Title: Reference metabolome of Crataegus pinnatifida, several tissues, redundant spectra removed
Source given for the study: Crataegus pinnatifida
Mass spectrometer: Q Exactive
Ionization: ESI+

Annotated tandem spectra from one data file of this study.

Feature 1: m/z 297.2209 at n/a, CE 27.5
{"mz": 67.0549, "i": 27} "C5H7+";{"mz": 81.0703, "i": 100} "C6H9+";{"mz": 93.0702, "i": 28} "C7H9+";{"mz": 95.0858, "i": 33} "C7H11+";{"mz": 105.0701, "i": 34} "C8H9+";{"mz": 131.0854, "i": 48} "C10H11+";{"mz": 145.1010, "i": 34} "C11H13+";{"mz": 157.1010, "i": 49} "C12H13+";{"mz": 159.1167, "i": 51} "C12H15+";{"mz": 183.1167, "i": 27} "C14H15+";{"mz": 195.1166, "i": 27} "C15H15+";{"mz": 209.1321, "i": 31} "C16H17+ (loss of C5H12O)";{"mz": 279.2100, "i": 39} "C21H27+ (loss of H2O)";{"mz": 297.2206, "i": 84} "C21H29O+ (precursor)"
ID: Composition C21H29O+; not identified further. Class: Steroids and steroid derivatives. (p = 1.00)

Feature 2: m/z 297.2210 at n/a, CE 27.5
{"mz": 81.0703, "i": 50} "C6H9+";{"mz": 85.0652, "i": 25} "C5H9O+";{"mz": 95.0858, "i": 24} "C7H11+";{"mz": 105.0701, "i": 44} "C8H9+";{"mz": 131.0853, "i": 40} "C10H11+";{"mz": 143.0853, "i": 22} "C11H11+";{"mz": 145.1013, "i": 31} "C11H13+";{"mz": 147.1167, "i": 22} "C11H15+";{"mz": 157.1010, "i": 39} "C12H13+";{"mz": 159.1167, "i": 42} "C12H15+";{"mz": 171.1166, "i": 21} "C13H15+";{"mz": 197.1322, "i": 22} "C15H17+";{"mz": 279.2100, "i": 35} "C21H27+ (loss of H2O)";{"mz": 297.2206, "i": 100} "C21H29O+ (precursor)"
ID: Composition C21H29O+; not identified further. (p = 1.00)

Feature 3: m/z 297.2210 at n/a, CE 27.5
{"mz": 81.0704, "i": 27} "C6H9+";{"mz": 93.0702, "i": 22} "C7H9+";{"mz": 95.0857, "i": 18} "C7H11+";{"mz": 105.0700, "i": 22} "C8H9+";{"mz": 131.0853, "i": 28} "C10H11+";{"mz": 143.0853, "i": 17} "C11H11+";{"mz": 145.1011, "i": 21} "C11H13+";{"mz": 157.1009, "i": 18} "C12H13+";{"mz": 159.1166, "i": 19} "C12H15+";{"mz": 197.1323, "i": 17} "C15H17+";{"mz": 239.1790, "i": 36} "C18H23+ (loss of C3H6O)";{"mz": 251.1789, "i": 19} "C19H23+ (loss of C2H6O)";{"mz": 279.2103, "i": 66} "C21H27+ (loss of H2O)";{"mz": 297.2206, "i": 100} "C21H29O+ (precursor)"
ID: Composition C21H29O+; not identified further. Class: Steroids and steroid derivatives. (p = 1.00).
Candidates for C21H30O2 [M+H-H2O]+, with the chance of each: 16-Dehydropregnenolone, CC(=O)C1=CCC2C3CC=C4CC(O)CCC4(C)C3CCC12C (0.15); 3alpha-Ethynyl-3-hydroxy-5alpha-androstan-17-one, C#CC1(O)CCC2(C)C(CCC3C4CCC(=O)C4(C)CCC32)C1 (0.06); 17-alpha-Pregn-5-en-20-yne-3-beta,17-beta-diol, C#CC1(O)CCC2C3CC=C4CC(O)CCC4(C)C3CCC21C (0.05); C#CCC12CCC3C(CCC4CC(O)CCC43C)C1CCC2=O (0.05); CC12CCC3C(CC=C4CC(O)CCC43C)C1CCC2=CC=O (0.04); not listed (0.65)

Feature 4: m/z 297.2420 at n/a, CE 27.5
{"mz": 55.0550, "i": 18} "C4H7+";{"mz": 57.0342, "i": 14} "C3H5O+";{"mz": 57.0706, "i": 27} "C4H9+";{"mz": 67.0549, "i": 39} "C5H7+";{"mz": 69.0705, "i": 17} "C5H9+";{"mz": 71.0132, "i": 12} "C3H3O2+";{"mz": 71.0861, "i": 16} "C5H11+";{"mz": 79.0546, "i": 12} "C6H7+";{"mz": 81.0702, "i": 40} "C6H9+";{"mz": 93.0701, "i": 13} "C7H9+";{"mz": 95.0858, "i": 42} "C7H11+";{"mz": 109.1014, "i": 13} "C8H13+";{"mz": 183.1376, "i": 100} "C11H19O2+";{"mz": 251.2361, "i": 16}
ID: Composition C18H33O3+; not identified further. (p = 1.00)

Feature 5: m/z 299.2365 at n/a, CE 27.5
{"mz": 81.0703, "i": 98} "C6H9+";{"mz": 85.0652, "i": 51} "C5H9O+";{"mz": 93.0701, "i": 54} "C7H9+";{"mz": 95.0858, "i": 56} "C7H11+";{"mz": 105.0701, "i": 71} "C8H9+";{"mz": 119.0855, "i": 52} "C9H11+";{"mz": 131.0853, "i": 64} "C10H11+";{"mz": 133.1011, "i": 40} "C10H13+";{"mz": 147.1166, "i": 49} "C11H15+";{"mz": 149.1323, "i": 40} "C11H17+";{"mz": 159.1166, "i": 54} "C12H15+";{"mz": 161.1322, "i": 86} "C12H17+";{"mz": 281.2257, "i": 100} "C21H29+ (loss of H2O)";{"mz": 299.2363, "i": 67} "C21H31O+ (precursor)"
ID: Composition C21H31O+; not identified further. (p = 1.00).
Candidates, with the chance of each: CC(=O)C1CCC2C3C=CC4=CCCCC4(C)C3CCC12C as [M+H]+ (0.10); 5beta-pregnan-3,20-dione, CC(=O)C1CCC2C3CCC4CC(=O)CCC4(C)C3CCC12C as [M+H-H2O]+ (0.05); C=C1CCCCC1=CC=C1CCCC2(C)C(C(C)=O)CCC12 as [M+H]+ (0.04); not listed (0.81)

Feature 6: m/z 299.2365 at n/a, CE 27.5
{"mz": 81.0703, "i": 37} "C6H9+";{"mz": 85.0653, "i": 40} "C5H9O+";{"mz": 93.0701, "i": 36} "C7H9+";{"mz": 95.0858, "i": 48} "C7H11+";{"mz": 105.0702, "i": 46} "C8H9+";{"mz": 107.0857, "i": 32} "C8H11+";{"mz": 119.0854, "i": 36} "C9H11+";{"mz": 131.0852, "i": 47} "C10H11+";{"mz": 133.1011, "i": 43} "C10H13+";{"mz": 145.1010, "i": 98} "C11H13+";{"mz": 159.1166, "i": 51} "C12H15+";{"mz": 271.2053, "i": 46} "C19H27O+ (loss of C2H4)";{"mz": 281.2254, "i": 80};{"mz": 299.2361, "i": 100} "C21H31O+ (precursor)"
ID: Composition C21H31O+; not identified further. (p = 1.00).
Candidates for C21H32O2 [M+H-H2O]+, with the chance of each: 5beta-pregnan-3,20-dione, CC(=O)C1CCC2C3CCC4CC(=O)CCC4(C)C3CCC12C (0.29); C=C1CCC2C3CCC4CC(C)(O)CCC4(C=O)C3CCC12C (0.04); not listed (0.67)

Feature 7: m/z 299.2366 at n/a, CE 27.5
{"mz": 67.0549, "i": 32} "C5H7+";{"mz": 81.0703, "i": 40} "C6H9+";{"mz": 93.0704, "i": 36} "C7H9+";{"mz": 95.0857, "i": 41} "C7H11+";{"mz": 105.0701, "i": 32} "C8H9+";{"mz": 116.9858, "i": 35};{"mz": 123.0805, "i": 28} "C8H11O+";{"mz": 131.0855, "i": 28} "C10H11+";{"mz": 145.1012, "i": 71} "C11H13+";{"mz": 159.1166, "i": 47} "C12H15+";{"mz": 197.1330, "i": 34} "C15H17+";{"mz": 271.2047, "i": 52};{"mz": 281.2256, "i": 70};{"mz": 299.2357, "i": 100} "C21H31O+ (precursor)"
ID: Composition C21H31O+; not identified further. (p = 1.00).
Candidates for C21H32O2 [M+H-H2O]+, with the chance of each: 5beta-pregnan-3,20-dione, CC(=O)C1CCC2C3CCC4CC(=O)CCC4(C)C3CCC12C (0.38); C=CC1(O)CCC2C3CC=C4CC(O)CCC4(C)C3CCC21C (0.05); not listed (0.57)

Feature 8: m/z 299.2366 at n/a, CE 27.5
{"mz": 79.0547, "i": 23} "C6H7+";{"mz": 81.0704, "i": 40} "C6H9+";{"mz": 93.0701, "i": 29} "C7H9+";{"mz": 95.0860, "i": 31} "C7H11+";{"mz": 97.0652, "i": 57} "C6H9O+";{"mz": 105.0701, "i": 32} "C8H9+";{"mz": 107.0858, "i": 25} "C8H11+";{"mz": 109.0650, "i": 81} "C7H9O+";{"mz": 119.0857, "i": 27} "C9H11+";{"mz": 121.1011, "i": 24} "C9H13+";{"mz": 123.0806, "i": 41} "C8H11O+";{"mz": 133.1013, "i": 25} "C10H13+";{"mz": 281.2254, "i": 29};{"mz": 299.2365, "i": 100} "C21H31O+ (precursor)"
ID: Composition C21H31O+; not identified further. (p = 1.00).
Candidates, with the chance of each: CC=C1CCC2C3CCC4=CC(=O)CCC4(C)C3CCC12C as [M+H]+ (0.09); CC=C1CCC2C3CCC4=CC(=O)CCC4(C)C3CC(C)C12 as [M+H]+ (0.04); Calusterone, CC1CC2=CC(=O)CCC2(C)C2CCC3(C)C(CCC3(C)O)C12 as [M+H-H2O]+ (0.03); not listed (0.84)

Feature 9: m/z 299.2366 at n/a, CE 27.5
{"mz": 81.0704, "i": 77} "C6H9+";{"mz": 85.0653, "i": 47} "C5H9O+";{"mz": 93.0703, "i": 49} "C7H9+";{"mz": 95.0858, "i": 48} "C7H11+";{"mz": 105.0701, "i": 63} "C8H9+";{"mz": 119.0857, "i": 48} "C9H11+";{"mz": 131.0854, "i": 65} "C10H11+";{"mz": 133.1010, "i": 36} "C10H13+";{"mz": 147.1167, "i": 48} "C11H15+";{"mz": 159.1167, "i": 38} "C12H15+";{"mz": 161.1322, "i": 83} "C12H17+";{"mz": 171.1167, "i": 36} "C13H15+";{"mz": 281.2259, "i": 100} "C21H29+ (loss of H2O)";{"mz": 299.2364, "i": 59} "C21H31O+ (precursor)"
ID: Composition C21H31O+; not identified further. (p = 1.00).
Candidates, with the chance of each: CC(=O)C1CCC2C3C=CC4=CCCCC4(C)C3CCC12C as [M+H]+ (0.10); 5beta-pregnan-3,20-dione, CC(=O)C1CCC2C3CCC4CC(=O)CCC4(C)C3CCC12C as [M+H-H2O]+ (0.05); C=C1CCCCC1=CC=C1CCCC2(C)C(C(C)=O)CCC12 as [M+H]+ (0.04); not listed (0.81)

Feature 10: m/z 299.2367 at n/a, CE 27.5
{"mz": 81.0704, "i": 35} "C6H9+";{"mz": 85.0653, "i": 33} "C5H9O+";{"mz": 93.0703, "i": 37} "C7H9+";{"mz": 95.0858, "i": 41} "C7H11+";{"mz": 105.0701, "i": 46} "C8H9+";{"mz": 107.0857, "i": 37} "C8H11+";{"mz": 121.1013, "i": 36} "C9H13+";{"mz": 131.0854, "i": 46} "C10H11+";{"mz": 133.1010, "i": 42} "C10H13+";{"mz": 145.1010, "i": 100} "C11H13+";{"mz": 159.1167, "i": 45} "C12H15+";{"mz": 271.2051, "i": 42} "C19H27O+ (loss of C2H4)";{"mz": 281.2258, "i": 79} "C21H29+ (loss of H2O)";{"mz": 299.2364, "i": 98} "C21H31O+ (precursor)"
ID: Composition C21H31O+; not identified further. (p = 1.00)

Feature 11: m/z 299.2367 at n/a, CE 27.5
{"mz": 81.0704, "i": 34} "C6H9+";{"mz": 85.0653, "i": 38} "C5H9O+";{"mz": 93.0702, "i": 31} "C7H9+";{"mz": 95.0857, "i": 36} "C7H11+";{"mz": 105.0701, "i": 37} "C8H9+";{"mz": 107.0859, "i": 28} "C8H11+";{"mz": 119.0856, "i": 28} "C9H11+";{"mz": 131.0854, "i": 43} "C10H11+";{"mz": 133.1010, "i": 32} "C10H13+";{"mz": 145.1011, "i": 98} "C11H13+";{"mz": 159.1167, "i": 42} "C12H15+";{"mz": 271.2050, "i": 43} "C19H27O+ (loss of C2H4)";{"mz": 281.2257, "i": 75} "C21H29+ (loss of H2O)";{"mz": 299.2363, "i": 100} "C21H31O+ (precursor)"
ID: Composition C21H31O+; not identified further. (p = 1.00)

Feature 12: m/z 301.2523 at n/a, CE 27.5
{"mz": 81.0703, "i": 47} "C6H9+";{"mz": 93.0702, "i": 43} "C7H9+";{"mz": 95.0858, "i": 47} "C7H11+";{"mz": 105.0701, "i": 47} "C8H9+";{"mz": 107.0858, "i": 33} "C8H11+";{"mz": 119.0854, "i": 40} "C9H11+";{"mz": 121.1012, "i": 34} "C9H13+";{"mz": 133.1009, "i": 36} "C10H13+";{"mz": 145.1010, "i": 40} "C11H13+";{"mz": 159.1166, "i": 37} "C12H15+";{"mz": 187.1481, "i": 59} "C14H19+";{"mz": 213.1638, "i": 34} "C16H21+ (loss of C5H12O)";{"mz": 283.2415, "i": 100} "C21H31+ (loss of H2O)";{"mz": 301.2517, "i": 71} "C21H33O+ (precursor)"
ID: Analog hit: Androsterone | CC12CCC3C(CCC4CC(O)CCC43C)C1CCC2=O | [M+H-H2O]+ | delta +28.0313 | +C2H4. Ion formula C21H33O+. The scaffold is a hypothesis.

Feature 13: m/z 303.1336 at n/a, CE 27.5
{"mz": 92.0497, "i": 8} "C6H6N+";{"mz": 137.0594, "i": 17} "C8H9O2+";{"mz": 138.0547, "i": 44} "C7H8NO2+";{"mz": 138.0910, "i": 20} "C8H12NO+";{"mz": 166.0496, "i": 86} "C8H8NO3+";{"mz": 212.1069, "i": 11} "C14H14NO+ (loss of C2H5NO3)";{"mz": 214.1240, "i": 7};{"mz": 257.1279, "i": 21} "C15H17N2O2+ (loss of CH2O2)";{"mz": 260.1269, "i": 6};{"mz": 272.1147, "i": 21};{"mz": 274.0938, "i": 15};{"mz": 275.1382, "i": 10};{"mz": 285.1229, "i": 26} "C16H17N2O3+ (loss of H2O)";{"mz": 303.1331, "i": 100} "C16H19N2O4+ (precursor)"
ID: C16H19N2O4+; most likely C16H18N2O4 as [M+H]+. No structure assigned. (p = 0.83)

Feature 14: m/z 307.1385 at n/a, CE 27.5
{"mz": 57.0707, "i": 78} "C4H9+";{"mz": 69.0341, "i": 2};{"mz": 69.0705, "i": 6} "C5H9+";{"mz": 79.0547, "i": 7} "C6H7+";{"mz": 81.0704, "i": 44} "C6H9+";{"mz": 85.0288, "i": 11} "C4H5O2+";{"mz": 85.0653, "i": 45} "C5H9O+";{"mz": 97.0650, "i": 5} "C6H9O+";{"mz": 109.0650, "i": 31} "C7H9O+";{"mz": 115.0756, "i": 12} "C6H11O2+";{"mz": 127.0753, "i": 100} "C7H11O2+";{"mz": 145.0858, "i": 35} "C7H13O3+"
ID: Composition C13H23O8+; not identified further. (p = 0.99)

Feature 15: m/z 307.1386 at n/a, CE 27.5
{"mz": 57.0707, "i": 87} "C4H9+";{"mz": 69.0342, "i": 3};{"mz": 69.0706, "i": 3};{"mz": 79.0548, "i": 7} "C6H7+";{"mz": 81.0704, "i": 47} "C6H9+";{"mz": 85.0289, "i": 10} "C4H5O2+";{"mz": 85.0653, "i": 45} "C5H9O+";{"mz": 99.0808, "i": 4};{"mz": 109.0650, "i": 36} "C7H9O+";{"mz": 115.0758, "i": 4} "C6H11O2+";{"mz": 127.0753, "i": 100} "C7H11O2+";{"mz": 145.0858, "i": 32} "C7H13O3+"
ID: Composition C13H23O8+; not identified further. (p = 0.99)

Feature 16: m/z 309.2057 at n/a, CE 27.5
{"mz": 57.0343, "i": 68} "C3H5O+";{"mz": 67.0549, "i": 48} "C5H7+";{"mz": 79.0548, "i": 24} "C6H7+";{"mz": 81.0702, "i": 22} "C6H9+";{"mz": 85.0653, "i": 49} "C5H9O+";{"mz": 91.0546, "i": 23} "C7H7+";{"mz": 93.0703, "i": 23} "C7H9+";{"mz": 95.0495, "i": 61} "C6H7O+";{"mz": 105.0699, "i": 15} "C8H9+";{"mz": 107.0858, "i": 16} "C8H11+";{"mz": 109.0650, "i": 43} "C7H9O+";{"mz": 113.0599, "i": 100} "C6H9O2+";{"mz": 135.0803, "i": 28} "C9H11O+";{"mz": 291.1944, "i": 37}
ID: Composition C18H29O4+; not identified further. (p = 0.97).
Candidates for C18H28O4 [M+H]+, with the chance of each: 9-L1-PhytoP (LMFA02030005), CCC1=C(C=CC(O)CCCCCCCC(=O)O)CCC1=O (0.11); not listed (0.89)

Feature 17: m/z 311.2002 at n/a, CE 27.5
{"mz": 81.0704, "i": 18} "C6H9+";{"mz": 105.0701, "i": 19} "C8H9+";{"mz": 131.0854, "i": 21} "C10H11+";{"mz": 143.0852, "i": 21} "C11H11+";{"mz": 157.1008, "i": 19} "C12H13+";{"mz": 169.1008, "i": 24} "C13H13+";{"mz": 173.0958, "i": 22} "C12H13O+";{"mz": 181.1008, "i": 16} "C14H13+";{"mz": 209.1322, "i": 21} "C16H17+";{"mz": 235.1479, "i": 25} "C18H19+ (loss of C3H8O2)";{"mz": 253.1582, "i": 66} "C18H21O+ (loss of C3H6O)";{"mz": 265.1581, "i": 23} "C19H21O+ (loss of C2H6O)";{"mz": 293.1888, "i": 32};{"mz": 311.1998, "i": 100} "C21H27O2+ (precursor)"
ID: Composition C21H27O2+; not identified further. (p = 1.00).
Candidates, with the chance of each: C#CC1(O)CCC2C3C(O)C=C4CC(=O)CCC4(C)C3CCC21C as [M+H-H2O]+ (0.16); CC(=O)C1CCC2(O)C3C=CC4=CC(=O)CCC4(C)C3CCC12C as [M+H-H2O]+ (0.07); C#CC1(O)CCC2(C)C(=CC=C3C4CCC(=O)C4(C)CCC32)C1 as [M+H]+ (0.05); CC(=O)C1CCC2C3C=CC4=CC(=O)CCC4(C)C3C(O)CC12C as [M+H-H2O]+ (0.04); Plomestane, C#CCC12CCC(=O)C=C1CCC1C3CCC(=O)C3(C)CCC12 as [M+H]+ (0.04); not listed (0.64)

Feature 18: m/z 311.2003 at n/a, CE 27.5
{"mz": 81.0704, "i": 24} "C6H9+";{"mz": 95.0858, "i": 18} "C7H11+";{"mz": 105.0701, "i": 17} "C8H9+";{"mz": 119.0856, "i": 23} "C9H11+";{"mz": 131.0854, "i": 26} "C10H11+";{"mz": 133.1009, "i": 21} "C10H13+";{"mz": 155.0853, "i": 14} "C12H11+";{"mz": 159.0802, "i": 16} "C11H11O+";{"mz": 173.0959, "i": 20} "C12H13O+";{"mz": 219.1164, "i": 48};{"mz": 275.1788, "i": 17} "C21H23+ (loss of 2 H2O)";{"mz": 278.1662, "i": 28} "C20H22O+•";{"mz": 293.1893, "i": 100} "C21H25O+ (loss of H2O)";{"mz": 311.1998, "i": 66} "C21H27O2+ (precursor)"
ID: Composition C21H27O2+; not identified further. (p = 1.00)

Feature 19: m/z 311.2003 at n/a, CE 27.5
{"mz": 67.0549, "i": 14} "C5H7+";{"mz": 93.0704, "i": 12} "C7H9+";{"mz": 95.0857, "i": 19} "C7H11+";{"mz": 105.0700, "i": 17} "C8H9+";{"mz": 131.0853, "i": 17} "C10H11+";{"mz": 143.0854, "i": 28} "C11H11+";{"mz": 145.1012, "i": 25} "C11H13+";{"mz": 157.1010, "i": 21} "C12H13+";{"mz": 159.1167, "i": 30} "C12H15+";{"mz": 169.1007, "i": 14} "C13H13+";{"mz": 183.1165, "i": 13} "C14H15+";{"mz": 187.1114, "i": 29} "C13H15O+";{"mz": 201.1271, "i": 30} "C14H17O+";{"mz": 311.1998, "i": 100} "C21H27O2+ (precursor)"
ID: Composition C21H27O2+; not identified further. (p = 0.99)

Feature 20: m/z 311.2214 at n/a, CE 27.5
{"mz": 55.0187, "i": 100} "C3H3O+";{"mz": 55.0550, "i": 59} "C4H7+";{"mz": 57.0706, "i": 21} "C4H9+";{"mz": 67.0550, "i": 34} "C5H7+";{"mz": 69.0705, "i": 21} "C5H9+";{"mz": 79.0548, "i": 18} "C6H7+";{"mz": 81.0703, "i": 39} "C6H9+";{"mz": 91.0545, "i": 23} "C7H7+";{"mz": 93.0703, "i": 25} "C7H9+";{"mz": 95.0859, "i": 26} "C7H11+";{"mz": 107.0496, "i": 16} "C7H7O+";{"mz": 125.0960, "i": 44} "C8H13O+";{"mz": 209.1169, "i": 32} "C12H17O3+";{"mz": 237.1115, "i": 17}
ID: Composition C18H31O4+; not identified further. (p = 1.00)

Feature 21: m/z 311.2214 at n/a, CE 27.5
{"mz": 55.0551, "i": 38} "C4H7+";{"mz": 67.0549, "i": 84} "C5H7+";{"mz": 69.0706, "i": 35} "C5H9+";{"mz": 79.0547, "i": 59} "C6H7+";{"mz": 81.0704, "i": 100} "C6H9+";{"mz": 91.0546, "i": 68} "C7H7+";{"mz": 93.0702, "i": 63} "C7H9+";{"mz": 95.0859, "i": 58} "C7H11+";{"mz": 105.0702, "i": 66} "C8H9+";{"mz": 107.0858, "i": 40} "C8H11+";{"mz": 119.0855, "i": 58} "C9H11+";{"mz": 131.0856, "i": 29} "C10H11+";{"mz": 133.1012, "i": 49} "C10H13+";{"mz": 275.2000, "i": 96} "C18H27O2+ (loss of 2 H2O)"
ID: Composition C18H31O4+; not identified further. (p = 1.00).
Candidates for C18H30O4 [M+H]+, with the chance of each: Sterebin A, CC(=O)C=CC1C(C)(O)C(O)C(O)C2C(C)(C)CCCC21C (0.24); not listed (0.76)

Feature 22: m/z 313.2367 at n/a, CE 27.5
{"mz": 67.0549, "i": 88} "C5H7+";{"mz": 69.0705, "i": 76} "C5H9+";{"mz": 79.0547, "i": 78} "C6H7+";{"mz": 81.0703, "i": 90} "C6H9+";{"mz": 91.0545, "i": 44} "C7H7+";{"mz": 93.0703, "i": 100} "C7H9+";{"mz": 95.0858, "i": 75} "C7H11+";{"mz": 105.0701, "i": 62} "C8H9+";{"mz": 107.0857, "i": 71} "C8H11+";{"mz": 119.0857, "i": 35} "C9H11+";{"mz": 121.1011, "i": 38} "C9H13+";{"mz": 123.0805, "i": 64} "C8H11O+";{"mz": 135.1165, "i": 35} "C10H15+";{"mz": 277.2154, "i": 49} "C18H29O2+ (loss of 2 H2O)"
ID: Composition C18H33O4+; not identified further. (p = 1.00)

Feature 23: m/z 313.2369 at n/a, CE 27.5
{"mz": 55.0550, "i": 75} "C4H7+";{"mz": 67.0549, "i": 85} "C5H7+";{"mz": 69.0706, "i": 38} "C5H9+";{"mz": 71.0861, "i": 28} "C5H11+";{"mz": 79.0548, "i": 54} "C6H7+";{"mz": 81.0704, "i": 100} "C6H9+";{"mz": 83.0860, "i": 39} "C6H11+";{"mz": 91.0546, "i": 51} "C7H7+";{"mz": 93.0701, "i": 73} "C7H9+";{"mz": 95.0857, "i": 47} "C7H11+";{"mz": 105.0701, "i": 30} "C8H9+";{"mz": 107.0861, "i": 40} "C8H11+";{"mz": 119.0857, "i": 28} "C9H11+";{"mz": 277.2157, "i": 50} "C18H29O2+ (loss of 2 H2O)"
ID: Composition C18H33O4+; not identified further. (p = 1.00)

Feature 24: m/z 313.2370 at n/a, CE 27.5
{"mz": 55.0550, "i": 35} "C4H7+";{"mz": 67.0548, "i": 74} "C5H7+";{"mz": 69.0705, "i": 83} "C5H9+";{"mz": 79.0547, "i": 63} "C6H7+";{"mz": 81.0704, "i": 100} "C6H9+";{"mz": 91.0546, "i": 44} "C7H7+";{"mz": 93.0702, "i": 86} "C7H9+";{"mz": 95.0859, "i": 64} "C7H11+";{"mz": 105.0701, "i": 58} "C8H9+";{"mz": 107.0857, "i": 59} "C8H11+";{"mz": 119.0855, "i": 44} "C9H11+";{"mz": 121.1012, "i": 48} "C9H13+";{"mz": 123.0804, "i": 48} "C8H11O+";{"mz": 277.2159, "i": 55} "C18H29O2+ (loss of 2 H2O)"
ID: Composition C18H33O4+; not identified further. (p = 1.00)

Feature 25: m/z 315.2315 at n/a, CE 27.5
{"mz": 79.0548, "i": 21} "C6H7+";{"mz": 93.0702, "i": 32} "C7H9+";{"mz": 95.0857, "i": 22} "C7H11+";{"mz": 105.0701, "i": 38} "C8H9+";{"mz": 107.0856, "i": 36} "C8H11+";{"mz": 119.0855, "i": 26} "C9H11+";{"mz": 131.0853, "i": 33} "C10H11+";{"mz": 145.1011, "i": 52} "C11H13+";{"mz": 157.1012, "i": 26} "C12H13+";{"mz": 159.1165, "i": 31} "C12H15+";{"mz": 171.1167, "i": 25} "C13H15+";{"mz": 279.2102, "i": 24} "C21H27+ (loss of 2 H2O)";{"mz": 297.2207, "i": 100} "C21H29O+ (loss of H2O)";{"mz": 315.2312, "i": 48} "C21H31O2+ (precursor)"
ID: Composition C21H31O2+; not identified further. (p = 1.00).
Candidates for C21H30O2 [M+H]+, with the chance of each: CC(=O)C1CCC2=C3CC=C4CC(O)CCC4(C)C3CCC21C (0.24); not listed (0.76)

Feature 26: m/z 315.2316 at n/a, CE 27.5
{"mz": 81.0704, "i": 92} "C6H9+";{"mz": 91.0547, "i": 38} "C7H7+";{"mz": 93.0702, "i": 47} "C7H9+";{"mz": 95.0859, "i": 63} "C7H11+";{"mz": 105.0702, "i": 82} "C8H9+";{"mz": 107.0859, "i": 37} "C8H11+";{"mz": 119.0855, "i": 52} "C9H11+";{"mz": 131.0854, "i": 48} "C10H11+";{"mz": 133.1012, "i": 37} "C10H13+";{"mz": 145.1012, "i": 59} "C11H13+";{"mz": 157.1012, "i": 44} "C12H13+";{"mz": 159.1168, "i": 33} "C12H15+";{"mz": 279.2102, "i": 78} "C21H27+ (loss of 2 H2O)";{"mz": 297.2207, "i": 100} "C21H29O+ (loss of H2O)"
ID: Composition C21H31O2+; not identified further. (p = 1.00).
Candidates, with the chance of each: 16-Dehydropregnenolone, CC(=O)C1=CCC2C3CC=C4CC(O)CCC4(C)C3CCC12C as [M+H]+ (0.17); Alfaxalone, CC(=O)C1CCC2C3CCC4CC(O)CCC4(C)C3C(=O)CC12C as [M+H-H2O]+ (0.13); 7alpha-hydroxypregnenolone, CC(=O)C1CCC2C3C(O)C=C4CC(O)CCC4(C)C3CCC12C as [M+H-H2O]+ (0.08); CC(=O)C1CCC2C3CC(O)C4CC(O)CCC4(C)C3=CCC12C as [M+H-H2O]+ (0.03); not listed (0.59)

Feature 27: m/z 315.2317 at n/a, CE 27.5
{"mz": 79.0548, "i": 45} "C6H7+";{"mz": 81.0704, "i": 41} "C6H9+";{"mz": 91.0545, "i": 42} "C7H7+";{"mz": 93.0702, "i": 60} "C7H9+";{"mz": 105.0702, "i": 60} "C8H9+";{"mz": 107.0858, "i": 61} "C8H11+";{"mz": 119.0856, "i": 51} "C9H11+";{"mz": 133.1011, "i": 42} "C10H13+";{"mz": 145.1011, "i": 53} "C11H13+";{"mz": 159.1166, "i": 45} "C12H15+";{"mz": 161.1324, "i": 42} "C12H17+";{"mz": 279.2099, "i": 60};{"mz": 297.2207, "i": 100} "C21H29O+ (loss of H2O)";{"mz": 315.2316, "i": 49} "C21H31O2+ (precursor)"
ID: Composition C21H31O2+; not identified further. (p = 1.00).
Candidates, with the chance of each: Alfaxalone, CC(=O)C1CCC2C3CCC4CC(O)CCC4(C)C3C(=O)CC12C as [M+H-H2O]+ (0.47); 21-Hydroxypregnenolone, CC12CCC(O)CC1=CCC1C2CCC2(C)C(C(=O)CO)CCC12 as [M+H-H2O]+ (0.08); CC(=O)C1=CC(O)C2C3CCC4CC(O)CCC4(C)C3CCC12C as [M+H-H2O]+ (0.07); CC(=O)C12OC1CC1C3CCC4CC(O)CCC4(C)C3CCC12C as [M+H-H2O]+ (0.07); 16-Dehydropregnenolone, CC(=O)C1=CCC2C3CC=C4CC(O)CCC4(C)C3CCC12C as [M+H]+ (0.06); not listed (0.25)

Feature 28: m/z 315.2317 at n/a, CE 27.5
{"mz": 67.0549, "i": 9} "C5H7+";{"mz": 79.0547, "i": 11} "C6H7+";{"mz": 81.0704, "i": 12} "C6H9+";{"mz": 93.0702, "i": 20} "C7H9+";{"mz": 95.0859, "i": 20} "C7H11+";{"mz": 97.0650, "i": 17} "C6H9O+";{"mz": 105.0701, "i": 14} "C8H9+";{"mz": 107.0857, "i": 15} "C8H11+";{"mz": 119.0858, "i": 10} "C9H11+";{"mz": 135.1167, "i": 75} "C10H15+";{"mz": 161.0956, "i": 9} "C11H13O+";{"mz": 161.1321, "i": 16} "C12H17+";{"mz": 297.2203, "i": 11};{"mz": 315.2313, "i": 100} "C21H31O2+ (precursor)"
ID: Composition C21H31O2+; not identified further. (p = 1.00).
Candidates for C21H30O2 [M+H]+, with the chance of each: 20-Hydroxypregna-4,6-dien-3-one, CC(O)C1CCC2C3C=CC4=CC(=O)CCC4(C)C3CCC12C (0.37); CCC1CCC2C3C=CC4=CC(=O)CCC4(C)C3C(O)CC12C (0.03); not listed (0.60)

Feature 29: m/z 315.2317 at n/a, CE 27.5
{"mz": 81.0704, "i": 53} "C6H9+";{"mz": 93.0702, "i": 56} "C7H9+";{"mz": 95.0858, "i": 60} "C7H11+";{"mz": 105.0701, "i": 62} "C8H9+";{"mz": 107.0857, "i": 40} "C8H11+";{"mz": 119.0856, "i": 41} "C9H11+";{"mz": 131.0854, "i": 48} "C10H11+";{"mz": 133.1011, "i": 33} "C10H13+";{"mz": 145.1010, "i": 52} "C11H13+";{"mz": 159.1166, "i": 45} "C12H15+";{"mz": 239.1790, "i": 68} "C18H23+ (loss of C3H8O2)";{"mz": 279.2101, "i": 83} "C21H27+ (loss of 2 H2O)";{"mz": 297.2208, "i": 100} "C21H29O+ (loss of H2O)";{"mz": 315.2312, "i": 91} "C21H31O2+ (precursor)"
ID: Composition C21H31O2+; not identified further. (p = 1.00)

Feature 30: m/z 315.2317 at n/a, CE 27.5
{"mz": 81.0704, "i": 56} "C6H9+";{"mz": 93.0703, "i": 53} "C7H9+";{"mz": 95.0859, "i": 47} "C7H11+";{"mz": 105.0701, "i": 62} "C8H9+";{"mz": 107.0857, "i": 44} "C8H11+";{"mz": 119.0856, "i": 53} "C9H11+";{"mz": 131.0854, "i": 91} "C10H11+";{"mz": 133.1011, "i": 40} "C10H13+";{"mz": 145.1011, "i": 71} "C11H13+";{"mz": 157.1010, "i": 54} "C12H13+";{"mz": 159.1166, "i": 67} "C12H15+";{"mz": 279.2100, "i": 81} "C21H27+ (loss of 2 H2O)";{"mz": 297.2208, "i": 67} "C21H29O+ (loss of H2O)";{"mz": 315.2312, "i": 100} "C21H31O2+ (precursor)"
ID: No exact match. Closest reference: pregnenolone, CC(=O)C1CCC2C3CC=C4CC(O)CCC4(C)C3CCC12C ([M+H]+ 317.2475), shifted by -2.0157 (-H2). So [M+H]+ of C21H30O2. Most simply two fewer hydrogens (one more ring or double bond), position undetermined. The formula is firmer than the structure.

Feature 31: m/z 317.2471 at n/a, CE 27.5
{"mz": 81.0703, "i": 36} "C6H9+";{"mz": 93.0703, "i": 42} "C7H9+";{"mz": 95.0858, "i": 37} "C7H11+";{"mz": 105.0701, "i": 43} "C8H9+";{"mz": 107.0857, "i": 53} "C8H11+";{"mz": 119.0854, "i": 34} "C9H11+";{"mz": 133.1010, "i": 39} "C10H13+";{"mz": 145.1010, "i": 56} "C11H13+";{"mz": 147.1167, "i": 43} "C11H15+";{"mz": 159.1165, "i": 43} "C12H15+";{"mz": 271.2053, "i": 37};{"mz": 281.2257, "i": 75} "C21H29+ (loss of 2 H2O)";{"mz": 299.2360, "i": 100};{"mz": 317.2463, "i": 39} "C21H33O2+ (precursor)"
ID: Putatively pregnenolone (C21H32O2, [M+H]+): CC(=O)C1CCC2C3CC=C4CC(O)CCC4(C)C3CCC12C

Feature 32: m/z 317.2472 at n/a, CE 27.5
{"mz": 81.0705, "i": 65} "C6H9+";{"mz": 93.0702, "i": 75} "C7H9+";{"mz": 95.0858, "i": 49} "C7H11+";{"mz": 105.0702, "i": 57} "C8H9+";{"mz": 107.0859, "i": 60} "C8H11+";{"mz": 119.0857, "i": 54} "C9H11+";{"mz": 121.1010, "i": 53} "C9H13+";{"mz": 133.1012, "i": 47} "C10H13+";{"mz": 135.1167, "i": 62} "C10H15+";{"mz": 145.1011, "i": 45} "C11H13+";{"mz": 163.1115, "i": 42};{"mz": 281.2261, "i": 100} "C21H29+ (loss of 2 H2O)";{"mz": 299.2363, "i": 75} "C21H31O+ (loss of H2O)";{"mz": 317.2470, "i": 55} "C21H33O2+ (precursor)"
ID: Level 2: pregnenolone | C21H32O2 | [M+H]+ | CC(=O)C1CCC2C3CC=C4CC(O)CCC4(C)C3CCC12C

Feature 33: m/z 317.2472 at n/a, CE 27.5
{"mz": 81.0703, "i": 33} "C6H9+";{"mz": 93.0702, "i": 37} "C7H9+";{"mz": 95.0858, "i": 39} "C7H11+";{"mz": 105.0701, "i": 37} "C8H9+";{"mz": 107.0858, "i": 41} "C8H11+";{"mz": 119.0857, "i": 37} "C9H11+";{"mz": 131.0854, "i": 29} "C10H11+";{"mz": 145.1010, "i": 54} "C11H13+";{"mz": 147.1166, "i": 37} "C11H15+";{"mz": 159.1167, "i": 40} "C12H15+";{"mz": 271.2052, "i": 45};{"mz": 281.2259, "i": 82} "C21H29+ (loss of 2 H2O)";{"mz": 299.2364, "i": 100} "C21H31O+ (loss of H2O)";{"mz": 317.2470, "i": 48} "C21H33O2+ (precursor)"
ID: [M+H]+, C21H32O2, CC(=O)C1CCC2C3CC=C4CC(O)CCC4(C)C3CCC12C, pregnenolone [level 2] Isomers are not excluded.
